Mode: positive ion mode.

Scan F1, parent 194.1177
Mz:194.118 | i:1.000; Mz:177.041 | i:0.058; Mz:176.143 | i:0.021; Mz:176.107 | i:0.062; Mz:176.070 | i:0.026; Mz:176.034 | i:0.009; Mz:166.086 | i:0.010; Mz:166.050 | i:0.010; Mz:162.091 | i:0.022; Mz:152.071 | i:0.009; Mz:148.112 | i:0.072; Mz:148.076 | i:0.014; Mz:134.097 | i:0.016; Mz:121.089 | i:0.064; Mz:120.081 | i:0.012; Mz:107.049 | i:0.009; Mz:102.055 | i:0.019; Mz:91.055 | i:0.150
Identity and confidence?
Composition C11H16NO2+; not identified further. Observed at 1.6 min.
Assigned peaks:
  m/z 91.055 C7H7+ (loss of C4H9NO2)
  m/z 102.055 C4H8NO2+ (loss of C7H8)
  m/z 107.049 C7H7O+ (loss of C4H9NO)
  m/z 120.081 C8H10N+ (loss of C3H6O2)
  m/z 121.089 C8H11N+•
  m/z 134.097 C9H12N+ (loss of C2H4O2)
  m/z 148.076 C9H10NO+ (loss of C2H6O)
  m/z 148.112 C10H14N+ (loss of CH2O2)
  m/z 152.071 C8H10NO2+ (loss of C3H6)
  m/z 162.091 C10H12NO+ (loss of CH4O)
  m/z 166.086 C9H12NO2+ (loss of C2H4)
  m/z 176.107 C11H14NO+ (loss of H2O)
  m/z 194.118 C11H16NO2+ (precursor)

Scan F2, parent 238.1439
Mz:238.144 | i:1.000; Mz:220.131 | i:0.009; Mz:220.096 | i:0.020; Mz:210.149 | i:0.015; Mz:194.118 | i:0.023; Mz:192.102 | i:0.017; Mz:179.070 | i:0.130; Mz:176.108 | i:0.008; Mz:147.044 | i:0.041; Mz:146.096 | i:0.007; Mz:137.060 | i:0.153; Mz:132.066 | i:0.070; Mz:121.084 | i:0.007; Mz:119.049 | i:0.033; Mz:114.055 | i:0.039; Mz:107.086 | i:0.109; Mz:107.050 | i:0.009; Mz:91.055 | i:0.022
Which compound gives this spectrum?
Composition C13H20NO3+; not identified further. Observed at 1.7 min.
Assigned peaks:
  m/z 91.055 C7H7+ (loss of C6H13NO3)
  m/z 107.050 C7H7O+ (loss of C6H13NO2)
  m/z 107.086 C8H11+ (loss of C5H9NO3)
  m/z 114.055 C5H8NO2+ (loss of C8H12O)
  m/z 119.049 C8H7O+ (loss of C5H13NO2)
  m/z 132.066 C5H10NO3+ (loss of C8H10)
  m/z 137.060 C8H9O2+ (loss of C5H11NO)
  m/z 146.096 C10H12N+ (loss of C3H8O3)
  m/z 176.108 C11H14NO+ (loss of C2H6O2)
  m/z 179.070 C10H11O3+ (loss of C3H9N)
  m/z 192.102 C11H14NO2+ (loss of C2H6O)
  m/z 194.118 C11H16NO2+ (loss of C2H4O)
  m/z 210.149 C12H20NO2+ (loss of CO)
  m/z 238.144 C13H20NO3+ (precursor)

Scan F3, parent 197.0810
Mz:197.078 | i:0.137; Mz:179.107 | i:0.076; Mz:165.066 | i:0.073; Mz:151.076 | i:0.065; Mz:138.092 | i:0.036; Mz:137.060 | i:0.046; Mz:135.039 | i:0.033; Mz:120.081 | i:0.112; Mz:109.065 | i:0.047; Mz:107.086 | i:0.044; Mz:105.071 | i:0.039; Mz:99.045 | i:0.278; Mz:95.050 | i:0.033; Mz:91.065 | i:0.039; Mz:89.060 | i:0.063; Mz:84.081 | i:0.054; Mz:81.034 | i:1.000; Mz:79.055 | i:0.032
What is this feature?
Formula only (level 4): ion C10H13O4+; adduct uncertain. Observed at 1.7 min.
Assigned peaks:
  m/z 81.034 C5H5O+ (loss of C5H8O3)
  m/z 89.060 C4H9O2+ (loss of C6H4O2)
  m/z 99.045 C5H7O2+ (loss of C5H6O2)
  m/z 107.086 C8H11+ (loss of C2H2O4)
  m/z 109.065 C7H9O+ (loss of C3H4O3)
  m/z 137.060 C8H9O2+ (loss of C2H4O2)
  m/z 151.076 C9H11O2+ (loss of CH2O2)

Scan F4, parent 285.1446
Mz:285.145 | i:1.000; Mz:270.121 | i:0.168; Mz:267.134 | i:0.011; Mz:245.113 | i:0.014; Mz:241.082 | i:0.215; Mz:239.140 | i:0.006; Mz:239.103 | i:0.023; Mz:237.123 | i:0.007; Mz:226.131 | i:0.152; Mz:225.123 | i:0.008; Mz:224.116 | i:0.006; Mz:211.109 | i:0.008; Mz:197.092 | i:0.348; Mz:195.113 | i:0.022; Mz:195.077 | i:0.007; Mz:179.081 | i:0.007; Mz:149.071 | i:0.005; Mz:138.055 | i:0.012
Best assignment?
C13H20N2O5, seen as [M+H]+. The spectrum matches Palythene, CC=CNC1=C(OC)C(=NCC(=O)O)CC(O)(CO)C1 (MSI level 2). The spectrum does not separate it from CCC=NC1=C(OC)C(=NCC(=O)O)CC(O)(CO)C1. Compound class: Organic acids and derivatives > Carboxylic acids and derivatives. Observed at 1.7 min.
Assigned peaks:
  m/z 138.055 C7H8NO2+ (loss of C6H13NO3)
  m/z 179.081 C9H11N2O2+ (loss of C4H10O3)
  m/z 195.113 C10H15N2O2+ (loss of C3H6O3)
  m/z 197.092 C9H13N2O3+ (loss of C4H8O2)
  m/z 226.131 C11H18N2O3+•
  m/z 239.103 C11H15N2O4+ (loss of C2H6O)
  m/z 241.082 C10H13N2O5+ (loss of C3H8)
  m/z 267.134 C13H19N2O4+ (loss of H2O)
  m/z 270.121 C12H18N2O5+•
  m/z 285.145 C13H21N2O5+ (precursor)

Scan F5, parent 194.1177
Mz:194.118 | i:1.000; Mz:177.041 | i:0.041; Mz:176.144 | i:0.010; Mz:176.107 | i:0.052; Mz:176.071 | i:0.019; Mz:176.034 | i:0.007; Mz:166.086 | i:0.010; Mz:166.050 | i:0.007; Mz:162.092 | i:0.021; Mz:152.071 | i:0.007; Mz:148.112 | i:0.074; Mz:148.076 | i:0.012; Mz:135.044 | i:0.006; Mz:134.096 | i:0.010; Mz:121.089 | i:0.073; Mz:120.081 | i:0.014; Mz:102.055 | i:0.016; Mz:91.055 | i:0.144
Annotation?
Composition C11H16NO2+; not identified further. Observed at 1.7 min.
Assigned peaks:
  m/z 91.055 C7H7+ (loss of C4H9NO2)
  m/z 102.055 C4H8NO2+ (loss of C7H8)
  m/z 120.081 C8H10N+ (loss of C3H6O2)
  m/z 121.089 C8H11N+•
  m/z 134.096 C9H12N+ (loss of C2H4O2)
  m/z 135.044 C8H7O2+ (loss of C3H9N)
  m/z 148.076 C9H10NO+ (loss of C2H6O)
  m/z 148.112 C10H14N+ (loss of CH2O2)
  m/z 152.071 C8H10NO2+ (loss of C3H6)
  m/z 162.092 C10H12NO+ (loss of CH4O)
  m/z 166.086 C9H12NO2+ (loss of C2H4)
  m/z 176.107 C11H14NO+ (loss of H2O)
  m/z 194.118 C11H16NO2+ (precursor)

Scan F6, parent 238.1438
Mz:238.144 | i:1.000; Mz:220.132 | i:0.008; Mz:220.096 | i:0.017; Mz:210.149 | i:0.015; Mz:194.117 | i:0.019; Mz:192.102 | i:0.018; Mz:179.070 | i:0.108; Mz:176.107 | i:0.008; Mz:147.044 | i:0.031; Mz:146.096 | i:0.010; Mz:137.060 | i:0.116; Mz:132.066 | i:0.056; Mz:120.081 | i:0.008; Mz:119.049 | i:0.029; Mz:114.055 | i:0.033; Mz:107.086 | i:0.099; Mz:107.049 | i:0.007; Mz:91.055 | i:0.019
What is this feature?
Composition C13H20NO3+; not identified further. Observed at 1.8 min.
Assigned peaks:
  m/z 91.055 C7H7+ (loss of C6H13NO3)
  m/z 107.049 C7H7O+ (loss of C6H13NO2)
  m/z 107.086 C8H11+ (loss of C5H9NO3)
  m/z 114.055 C5H8NO2+ (loss of C8H12O)
  m/z 119.049 C8H7O+ (loss of C5H13NO2)
  m/z 120.081 C8H10N+ (loss of C5H10O3)
  m/z 132.066 C5H10NO3+ (loss of C8H10)
  m/z 137.060 C8H9O2+ (loss of C5H11NO)
  m/z 146.096 C10H12N+ (loss of C3H8O3)
  m/z 176.107 C11H14NO+ (loss of C2H6O2)
  m/z 179.070 C10H11O3+ (loss of C3H9N)
  m/z 192.102 C11H14NO2+ (loss of C2H6O)
  m/z 194.117 C11H16NO2+ (loss of C2H4O)
  m/z 210.149 C12H20NO2+ (loss of CO)
  m/z 238.144 C13H20NO3+ (precursor)

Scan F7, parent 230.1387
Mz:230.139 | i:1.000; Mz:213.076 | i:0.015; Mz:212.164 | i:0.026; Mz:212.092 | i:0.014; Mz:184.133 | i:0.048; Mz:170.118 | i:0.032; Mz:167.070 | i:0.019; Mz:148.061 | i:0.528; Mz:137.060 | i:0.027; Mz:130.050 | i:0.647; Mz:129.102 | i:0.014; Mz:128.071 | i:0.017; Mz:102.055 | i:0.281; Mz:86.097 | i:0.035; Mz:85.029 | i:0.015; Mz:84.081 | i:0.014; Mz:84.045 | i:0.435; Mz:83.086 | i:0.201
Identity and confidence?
[M+H]+ of C11H19NO4; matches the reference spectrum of O=C(O)CCC(NC1CCCCC1)C(=O)O. Observed at 1.8 min.
Assigned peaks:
  m/z 83.086 C6H11+ (*C1CCCCC1)
  m/z 84.045 C4H6NO+ (loss of C7H14O3)
  m/z 102.055 C4H8NO2+ (loss of C7H12O2)
  m/z 130.050 C5H8NO3+ (loss of C6H12O)
  m/z 148.061 C5H10NO4+ (*NC(CCC(=O)O)C(=O)O)
  m/z 184.133 C10H18NO2+ (loss of CH2O2)
  m/z 230.139 C11H20NO4+ (precursor)

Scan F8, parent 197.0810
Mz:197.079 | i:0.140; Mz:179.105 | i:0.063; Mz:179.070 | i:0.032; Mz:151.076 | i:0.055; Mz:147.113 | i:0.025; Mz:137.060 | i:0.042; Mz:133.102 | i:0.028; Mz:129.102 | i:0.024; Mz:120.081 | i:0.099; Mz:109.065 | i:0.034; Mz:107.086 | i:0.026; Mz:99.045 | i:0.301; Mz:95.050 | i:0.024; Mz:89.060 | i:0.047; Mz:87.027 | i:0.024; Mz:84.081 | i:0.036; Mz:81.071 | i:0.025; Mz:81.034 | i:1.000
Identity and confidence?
Composition C10H13O4+; not identified further. Observed at 1.8 min.
Assigned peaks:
  m/z 81.034 C5H5O+ (loss of C5H8O3)
  m/z 89.060 C4H9O2+ (loss of C6H4O2)
  m/z 99.045 C5H7O2+ (loss of C5H6O2)
  m/z 137.060 C8H9O2+ (loss of C2H4O2)
  m/z 151.076 C9H11O2+ (loss of CH2O2)
  m/z 197.079 C10H13O4+ (precursor)

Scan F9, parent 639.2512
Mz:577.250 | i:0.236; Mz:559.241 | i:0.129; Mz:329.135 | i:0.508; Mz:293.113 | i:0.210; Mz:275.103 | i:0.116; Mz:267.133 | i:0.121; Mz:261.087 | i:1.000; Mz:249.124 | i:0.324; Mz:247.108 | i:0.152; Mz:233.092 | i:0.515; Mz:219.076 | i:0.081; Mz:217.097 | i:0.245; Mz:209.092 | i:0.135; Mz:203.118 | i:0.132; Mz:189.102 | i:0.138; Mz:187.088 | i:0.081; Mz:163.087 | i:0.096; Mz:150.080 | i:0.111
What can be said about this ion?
Ion C35H38F3N2O4S+; neutral C35H37F3N2O4S, RDBE 17; structure open. Observed at 1.8 min.
Assigned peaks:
  m/z 163.087 C9H11N2O+
  m/z 189.102 C11H13N2O+
  m/z 203.118 C12H15N2O+
  m/z 217.097 C12H13N2O2+
  m/z 267.133 C14H20FN2S+
  m/z 577.250 C34H36F3N2OS+ (loss of CH2O3)

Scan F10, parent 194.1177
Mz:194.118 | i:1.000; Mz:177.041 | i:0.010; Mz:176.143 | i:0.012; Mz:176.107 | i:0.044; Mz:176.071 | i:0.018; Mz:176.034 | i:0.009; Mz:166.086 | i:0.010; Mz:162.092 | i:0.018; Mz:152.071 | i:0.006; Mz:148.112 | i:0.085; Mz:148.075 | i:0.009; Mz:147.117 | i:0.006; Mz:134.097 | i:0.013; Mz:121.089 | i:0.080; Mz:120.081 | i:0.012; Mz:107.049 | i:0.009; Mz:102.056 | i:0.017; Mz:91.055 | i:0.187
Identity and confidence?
Likely formula C11H15NO2 ([M+H]+, ion C11H16NO2+). Observed at 1.9 min.
Assigned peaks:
  m/z 91.055 C7H7+ (loss of C4H9NO2)
  m/z 102.056 C4H8NO2+ (loss of C7H8)
  m/z 107.049 C7H7O+ (loss of C4H9NO)
  m/z 120.081 C8H10N+ (loss of C3H6O2)
  m/z 121.089 C8H11N+•
  m/z 134.097 C9H12N+ (loss of C2H4O2)
  m/z 148.075 C9H10NO+ (loss of C2H6O)
  m/z 148.112 C10H14N+ (loss of CH2O2)
  m/z 162.092 C10H12NO+ (loss of CH4O)
  m/z 166.086 C9H12NO2+ (loss of C2H4)
  m/z 176.107 C11H14NO+ (loss of H2O)
  m/z 194.118 C11H16NO2+ (precursor)

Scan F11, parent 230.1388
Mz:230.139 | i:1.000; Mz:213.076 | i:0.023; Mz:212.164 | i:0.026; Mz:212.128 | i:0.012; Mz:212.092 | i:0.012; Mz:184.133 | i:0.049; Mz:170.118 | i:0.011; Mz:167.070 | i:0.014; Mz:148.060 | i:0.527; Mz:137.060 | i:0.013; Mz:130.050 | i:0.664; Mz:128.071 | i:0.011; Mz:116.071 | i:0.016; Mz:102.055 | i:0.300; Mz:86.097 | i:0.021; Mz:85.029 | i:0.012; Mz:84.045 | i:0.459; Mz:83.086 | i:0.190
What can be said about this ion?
C11H19NO4, [M+H]+, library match (level 2). SMILES C(CC(=O)O)C(NC1CCCCC1)C(=O)O. Observed at 1.9 min.
Assigned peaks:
  m/z 83.086 C6H11+ (*C1CCCCC1)
  m/z 84.045 C4H6NO+ (loss of C7H14O3)
  m/z 102.055 C4H8NO2+ (loss of C7H12O2)
  m/z 130.050 C5H8NO3+ (loss of C6H12O)
  m/z 148.060 C5H10NO4+ (*NC(CCC(=O)O)C(=O)O)
  m/z 184.133 C10H18NO2+ (loss of CH2O2)
  m/z 230.139 C11H20NO4+ (precursor)

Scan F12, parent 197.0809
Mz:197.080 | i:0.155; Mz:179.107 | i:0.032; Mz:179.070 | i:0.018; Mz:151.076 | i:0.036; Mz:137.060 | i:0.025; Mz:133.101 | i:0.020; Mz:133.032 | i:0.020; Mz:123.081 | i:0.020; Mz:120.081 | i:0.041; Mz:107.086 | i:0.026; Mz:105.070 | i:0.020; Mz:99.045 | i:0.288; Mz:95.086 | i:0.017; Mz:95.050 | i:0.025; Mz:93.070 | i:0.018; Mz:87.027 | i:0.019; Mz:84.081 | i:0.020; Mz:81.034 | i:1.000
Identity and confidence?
Composition C10H13O4+; not identified further. Observed at 1.9 min.
Assigned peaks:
  m/z 81.034 C5H5O+ (loss of C5H8O3)
  m/z 99.045 C5H7O2+ (loss of C5H6O2)
  m/z 197.080 C10H13O4+ (precursor)

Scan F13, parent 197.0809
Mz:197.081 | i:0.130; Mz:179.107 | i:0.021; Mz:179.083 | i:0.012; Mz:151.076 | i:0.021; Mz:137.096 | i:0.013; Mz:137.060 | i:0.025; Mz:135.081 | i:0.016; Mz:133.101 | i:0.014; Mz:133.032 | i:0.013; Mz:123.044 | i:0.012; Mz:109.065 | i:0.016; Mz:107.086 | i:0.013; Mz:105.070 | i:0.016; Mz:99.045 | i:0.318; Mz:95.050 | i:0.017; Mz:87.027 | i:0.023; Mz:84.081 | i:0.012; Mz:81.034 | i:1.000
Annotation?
Composition C10H13O4+; not identified further. Observed at 2.0 min.
Assigned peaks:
  m/z 81.034 C5H5O+ (loss of C5H8O3)
  m/z 99.045 C5H7O2+ (loss of C5H6O2)
  m/z 197.081 C10H13O4+ (precursor)

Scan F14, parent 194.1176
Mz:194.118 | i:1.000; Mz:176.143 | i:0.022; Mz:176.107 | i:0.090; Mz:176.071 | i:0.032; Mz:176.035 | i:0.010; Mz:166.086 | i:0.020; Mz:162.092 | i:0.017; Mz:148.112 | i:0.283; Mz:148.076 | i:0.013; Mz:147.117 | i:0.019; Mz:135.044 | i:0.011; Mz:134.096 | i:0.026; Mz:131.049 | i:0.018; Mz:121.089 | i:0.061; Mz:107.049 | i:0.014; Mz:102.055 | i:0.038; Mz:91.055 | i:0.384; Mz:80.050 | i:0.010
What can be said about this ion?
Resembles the [M+H]+ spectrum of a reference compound (CC(NC(Cc1ccccc1)C(=O)O)C(O)O, m/z 240.1230); the precursor differs by -CH2O2. Likely C11H15NO2, observed as [M+H]+. The link is tentative. Observed at 2.0 min.
Assigned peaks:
  m/z 91.055 C7H7+ (loss of C4H9NO2)
  m/z 102.055 C4H8NO2+ (loss of C7H8)
  m/z 131.049 C9H7O+ (loss of C2H9NO)
  m/z 134.096 C9H12N+ (loss of C2H4O2)
  m/z 148.112 C10H14N+ (loss of CH2O2)
  m/z 176.107 C11H14NO+ (loss of H2O)
  m/z 194.118 C11H16NO2+ (precursor)

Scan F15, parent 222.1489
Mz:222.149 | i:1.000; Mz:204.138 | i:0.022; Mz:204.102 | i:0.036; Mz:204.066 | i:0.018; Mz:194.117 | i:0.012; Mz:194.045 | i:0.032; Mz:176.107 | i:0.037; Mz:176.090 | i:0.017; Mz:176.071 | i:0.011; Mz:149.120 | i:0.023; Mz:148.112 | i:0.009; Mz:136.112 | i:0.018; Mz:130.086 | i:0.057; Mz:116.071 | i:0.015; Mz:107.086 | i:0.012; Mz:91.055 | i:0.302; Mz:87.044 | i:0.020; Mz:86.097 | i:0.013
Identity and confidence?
Composition C13H20NO2+; not identified further. Observed at 2.0 min.
Assigned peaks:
  m/z 86.097 C5H12N+ (loss of C8H8O2)
  m/z 87.044 C4H7O2+ (loss of C9H13N)
  m/z 91.055 C7H7+ (loss of C6H13NO2)
  m/z 116.071 C5H10NO2+ (loss of C8H10)
  m/z 130.086 C6H12NO2+ (loss of C7H8)
  m/z 136.112 C9H14N+ (loss of C4H6O2)
  m/z 176.107 C11H14NO+ (loss of C2H6O)
  m/z 194.117 C11H16NO2+ (loss of C2H4)
  m/z 204.138 C13H18NO+ (loss of H2O)
  m/z 222.149 C13H20NO2+ (precursor)

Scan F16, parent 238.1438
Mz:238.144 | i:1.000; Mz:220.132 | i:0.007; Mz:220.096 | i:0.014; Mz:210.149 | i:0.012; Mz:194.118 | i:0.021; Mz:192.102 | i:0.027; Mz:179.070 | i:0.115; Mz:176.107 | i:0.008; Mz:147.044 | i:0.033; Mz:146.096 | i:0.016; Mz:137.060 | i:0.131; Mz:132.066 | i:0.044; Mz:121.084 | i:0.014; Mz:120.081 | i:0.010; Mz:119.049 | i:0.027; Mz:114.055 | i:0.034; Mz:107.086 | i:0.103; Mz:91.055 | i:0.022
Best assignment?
Composition C13H20NO3+; not identified further. Observed at 2.1 min.
Assigned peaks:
  m/z 91.055 C7H7+ (loss of C6H13NO3)
  m/z 107.086 C8H11+ (loss of C5H9NO3)
  m/z 114.055 C5H8NO2+ (loss of C8H12O)
  m/z 119.049 C8H7O+ (loss of C5H13NO2)
  m/z 120.081 C8H10N+ (loss of C5H10O3)
  m/z 132.066 C5H10NO3+ (loss of C8H10)
  m/z 137.060 C8H9O2+ (loss of C5H11NO)
  m/z 146.096 C10H12N+ (loss of C3H8O3)
  m/z 176.107 C11H14NO+ (loss of C2H6O2)
  m/z 179.070 C10H11O3+ (loss of C3H9N)
  m/z 192.102 C11H14NO2+ (loss of C2H6O)
  m/z 194.118 C11H16NO2+ (loss of C2H4O)
  m/z 210.149 C12H20NO2+ (loss of CO)
  m/z 238.144 C13H20NO3+ (precursor)

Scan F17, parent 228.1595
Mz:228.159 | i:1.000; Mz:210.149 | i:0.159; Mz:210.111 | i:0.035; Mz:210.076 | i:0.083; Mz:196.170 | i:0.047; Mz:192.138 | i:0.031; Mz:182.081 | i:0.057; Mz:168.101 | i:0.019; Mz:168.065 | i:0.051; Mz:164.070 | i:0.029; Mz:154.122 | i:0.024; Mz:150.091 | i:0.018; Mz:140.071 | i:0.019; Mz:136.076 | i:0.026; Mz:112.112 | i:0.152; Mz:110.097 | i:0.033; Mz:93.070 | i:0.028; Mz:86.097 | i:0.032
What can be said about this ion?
Composition C12H22NO3+; not identified further. Observed at 2.1 min.
Assigned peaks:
  m/z 86.097 C5H12N+ (loss of C7H10O3)
  m/z 93.070 C7H9+ (loss of C5H13NO3)
  m/z 110.097 C7H12N+ (loss of C5H10O3)
  m/z 112.112 C7H14N+ (loss of C5H8O3)
  m/z 140.071 C7H10NO2+ (loss of C5H12O)
  m/z 150.091 C9H12NO+ (loss of C3H10O2)
  m/z 154.122 C9H16NO+ (loss of C3H6O2)
  m/z 168.101 C9H14NO2+ (loss of C3H8O)
  m/z 192.138 C12H18NO+ (loss of 2 H2O)
  m/z 210.149 C12H20NO2+ (loss of H2O)
  m/z 228.159 C12H22NO3+ (precursor)

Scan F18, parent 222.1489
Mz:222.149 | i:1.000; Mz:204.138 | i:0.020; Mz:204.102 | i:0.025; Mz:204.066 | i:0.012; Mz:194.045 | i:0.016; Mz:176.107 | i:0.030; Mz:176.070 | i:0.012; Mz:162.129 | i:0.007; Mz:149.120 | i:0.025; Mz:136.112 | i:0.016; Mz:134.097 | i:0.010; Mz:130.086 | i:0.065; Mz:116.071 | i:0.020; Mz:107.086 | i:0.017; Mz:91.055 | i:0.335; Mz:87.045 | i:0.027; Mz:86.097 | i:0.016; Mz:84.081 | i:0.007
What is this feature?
Composition C13H20NO2+; not identified further. Observed at 2.1 min.
Assigned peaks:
  m/z 86.097 C5H12N+ (loss of C8H8O2)
  m/z 87.045 C4H7O2+ (loss of C9H13N)
  m/z 91.055 C7H7+ (loss of C6H13NO2)
  m/z 107.086 C8H11+ (loss of C5H9NO2)
  m/z 116.071 C5H10NO2+ (loss of C8H10)
  m/z 130.086 C6H12NO2+ (loss of C7H8)
  m/z 136.112 C9H14N+ (loss of C4H6O2)
  m/z 176.107 C11H14NO+ (loss of C2H6O)
  m/z 204.138 C13H18NO+ (loss of H2O)
  m/z 222.149 C13H20NO2+ (precursor)

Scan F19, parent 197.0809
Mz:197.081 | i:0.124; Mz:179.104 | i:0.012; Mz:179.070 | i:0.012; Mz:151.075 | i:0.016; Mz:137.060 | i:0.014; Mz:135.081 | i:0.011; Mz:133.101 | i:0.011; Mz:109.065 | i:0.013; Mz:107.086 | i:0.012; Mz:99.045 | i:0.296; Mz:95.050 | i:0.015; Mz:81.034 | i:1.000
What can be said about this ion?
Composition C10H13O4+; not identified further. Observed at 2.2 min.
Assigned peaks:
  m/z 81.034 C5H5O+ (loss of C5H8O3)
  m/z 99.045 C5H7O2+ (loss of C5H6O2)
  m/z 197.081 C10H13O4+ (precursor)

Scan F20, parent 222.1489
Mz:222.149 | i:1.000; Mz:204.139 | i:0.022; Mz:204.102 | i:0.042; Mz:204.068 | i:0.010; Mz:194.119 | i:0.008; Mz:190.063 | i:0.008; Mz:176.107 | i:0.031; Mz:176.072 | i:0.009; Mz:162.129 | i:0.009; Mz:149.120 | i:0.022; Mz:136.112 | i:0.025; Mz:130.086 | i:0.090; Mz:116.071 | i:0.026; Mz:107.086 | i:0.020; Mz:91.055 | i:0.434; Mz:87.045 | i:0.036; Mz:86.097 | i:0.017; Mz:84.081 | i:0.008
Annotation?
Composition C13H20NO2+; not identified further. Observed at 2.2 min.
Assigned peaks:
  m/z 87.045 C4H7O2+ (loss of C9H13N)
  m/z 91.055 C7H7+ (loss of C6H13NO2)
  m/z 107.086 C8H11+ (loss of C5H9NO2)
  m/z 116.071 C5H10NO2+ (loss of C8H10)
  m/z 130.086 C6H12NO2+ (loss of C7H8)
  m/z 136.112 C9H14N+ (loss of C4H6O2)
  m/z 176.107 C11H14NO+ (loss of C2H6O)
  m/z 204.139 C13H18NO+ (loss of H2O)
  m/z 222.149 C13H20NO2+ (precursor)

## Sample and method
Source given for the study: environmental samples
Mass spectrometer: Q Exactive
Preparation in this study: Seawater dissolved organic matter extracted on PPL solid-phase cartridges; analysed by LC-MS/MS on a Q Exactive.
Setting: coastal survey (SMART)
Extract: PPL solid phase extraction
Material: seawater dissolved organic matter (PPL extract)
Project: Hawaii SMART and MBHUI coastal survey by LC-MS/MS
Tags: DOM, Hawaii, Non-targeted LC-MS/MS
